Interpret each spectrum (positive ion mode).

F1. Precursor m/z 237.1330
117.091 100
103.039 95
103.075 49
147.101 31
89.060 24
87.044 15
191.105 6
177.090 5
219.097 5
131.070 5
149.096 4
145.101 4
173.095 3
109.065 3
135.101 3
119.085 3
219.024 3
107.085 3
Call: Ion C10H21O6+, likely [M+H]+ of C10H20O6; structure open. Class: Carboxylic acids and derivatives. Elutes at 216 s.
Peak formulas, by exact mass: 147.101 C7H15O3+; 131.070 C6H11O3+; 117.091 C6H13O2+; 103.075 C5H11O2+; 103.039 C4H7O3+; 89.060 C4H9O2+; 87.044 C4H7O2+

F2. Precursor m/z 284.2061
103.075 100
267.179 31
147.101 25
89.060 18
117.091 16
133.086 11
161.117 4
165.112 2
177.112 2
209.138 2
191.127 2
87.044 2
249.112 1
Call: Ion C12H30NO6+, likely [M+NH4]+ of C12H26O6; structure open. Class: Organooxygen compounds. Elutes at 229 s.
Peak formulas, by exact mass: 267.179 C12H27O6+; 147.101 C7H15O3+; 117.091 C6H13O2+; 103.075 C5H11O2+; 89.060 C4H9O2+
Candidates for C12H26O6 [M+NH4]+, with the chance of each: CC(CO)OCC(C)OCCOCCOCCO (in silico): 0.05; CC(O)COC(C)COCCOCCOCCO (in silico): 0.05; COCCOCCOCCOCCOC(C)CO: 0.03; other: 0.87

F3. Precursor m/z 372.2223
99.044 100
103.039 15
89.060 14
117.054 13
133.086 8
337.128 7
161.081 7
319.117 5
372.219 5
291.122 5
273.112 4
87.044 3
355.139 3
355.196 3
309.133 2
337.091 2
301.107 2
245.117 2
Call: Ion C15H34NO9+, likely [M+NH4]+ of C15H30O9; structure open. Class: Carboxylic acids and derivatives. Elutes at 215 s.
Peak formulas, by exact mass: 372.219 C15H34NO9+ precursor; 161.081 C7H13O4+; 117.054 C5H9O3+; 103.039 C4H7O3+; 99.044 C5H7O2+; 89.060 C4H9O2+

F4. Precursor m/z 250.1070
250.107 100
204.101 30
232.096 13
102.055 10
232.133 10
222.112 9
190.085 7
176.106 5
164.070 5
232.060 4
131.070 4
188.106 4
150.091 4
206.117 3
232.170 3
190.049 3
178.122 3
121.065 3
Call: Ion formula C13H16NO4+; adduct and structure open. Elutes at 226 s.
Peak formulas, by exact mass: 250.107 C13H16NO4+ precursor; 232.096 C13H14NO3+; 222.112 C12H16NO3+; 206.117 C12H16NO2+; 204.101 C12H14NO2+; 190.085 C11H12NO2+; 190.049 C10H8NO3+; 188.106 C12H14NO+; 178.122 C11H16NO+; 176.106 C11H14NO+; 164.070 C9H10NO2+; 150.091 C9H12NO+; 131.070 C6H11O3+; 121.065 C8H9O+; 102.055 C4H8NO2+

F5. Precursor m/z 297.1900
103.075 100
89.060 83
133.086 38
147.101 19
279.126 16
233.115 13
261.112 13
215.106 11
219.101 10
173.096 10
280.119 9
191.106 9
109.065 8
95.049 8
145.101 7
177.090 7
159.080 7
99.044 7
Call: Ion C13H29O7+, likely [M+H]+ of C13H28O7; structure open. Elutes at 217 s.
Peak formulas, by exact mass: 159.080 C11H11O+; 147.101 C7H15O3+; 109.065 C7H9O+; 103.075 C5H11O2+; 99.044 C5H7O2+; 95.049 C6H7O+; 89.060 C4H9O2+
Candidates for C13H28O7 [M+H]+, with the chance of each: hexaethylene glycol monomethyl ether, COCCOCCOCCOCCOCCOCCO: 0.46; other: 0.54

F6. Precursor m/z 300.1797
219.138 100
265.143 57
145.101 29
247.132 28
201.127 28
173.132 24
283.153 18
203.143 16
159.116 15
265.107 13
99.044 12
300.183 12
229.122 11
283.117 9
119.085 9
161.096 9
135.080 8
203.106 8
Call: Level 3: related to the [M+NH4]+ ion of Ambrosic acid, C=C(C(=O)O)C1CC2(C)C(=O)CCC23OC1CC3C, with +H2O (+18.0106 Da). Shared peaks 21, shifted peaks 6. That gives C15H26NO5+. The formula is firmer than the structure. Elutes at 227 s.
Peak formulas, by exact mass: 300.183 C15H26NO5+ precursor; 283.153 C15H23O5+; 265.143 C15H21O4+; 247.132 C15H19O3+; 229.122 C15H17O2+; 219.138 C14H19O2+; 203.143 C14H19O+; 201.127 C14H17O+; 173.132 C13H17+; 161.096 C11H13O+; 119.085 C9H11+; 99.044 C5H7O2+

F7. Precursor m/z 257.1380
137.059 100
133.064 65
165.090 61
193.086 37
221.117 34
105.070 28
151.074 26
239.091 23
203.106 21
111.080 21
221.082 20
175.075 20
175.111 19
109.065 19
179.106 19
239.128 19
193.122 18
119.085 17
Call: Ion C13H21O5+, likely [M+H]+ of C13H20O5; structure open. Elutes at 223 s.
Peak formulas, by exact mass: 239.128 C13H19O4+; 221.117 C13H17O3+; 203.106 C13H15O2+; 193.122 C12H17O2+; 193.086 C11H13O3+; 179.106 C11H15O2+; 175.111 C12H15O+; 175.075 C11H11O2+; 165.090 C10H13O2+; 151.074 C9H11O2+; 137.059 C8H9O2+; 133.064 C9H9O+; 119.085 C9H11+; 111.080 C7H11O+; 109.065 C7H9O+; 105.070 C8H9+

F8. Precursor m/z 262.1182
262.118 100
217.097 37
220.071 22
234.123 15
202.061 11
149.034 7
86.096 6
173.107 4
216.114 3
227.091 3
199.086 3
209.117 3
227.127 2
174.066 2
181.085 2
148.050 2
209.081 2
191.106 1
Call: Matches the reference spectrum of Imazapyr. Formula C13H15N3O3, ion [M+H]+, structure CC(C)C1(C)N=C(c2ncccc2C(=O)O)NC1=O. A positional isomer or stereoisomer could give the same spectrum. Elutes at 233 s.
Peak formulas, by exact mass: 262.118 C13H16N3O3+ precursor; 234.123 C12H16N3O2+; 220.071 C10H10N3O3+; 217.097 C12H13N2O2+; 216.114 C12H14N3O+; 202.061 C10H8N3O2+; 199.086 C12H11N2O+; 174.066 C9H8N3O+; 173.107 C11H13N2+; 149.034 C7H5N2O2+; 148.050 C7H6N3O+; 86.096 C5H12N+
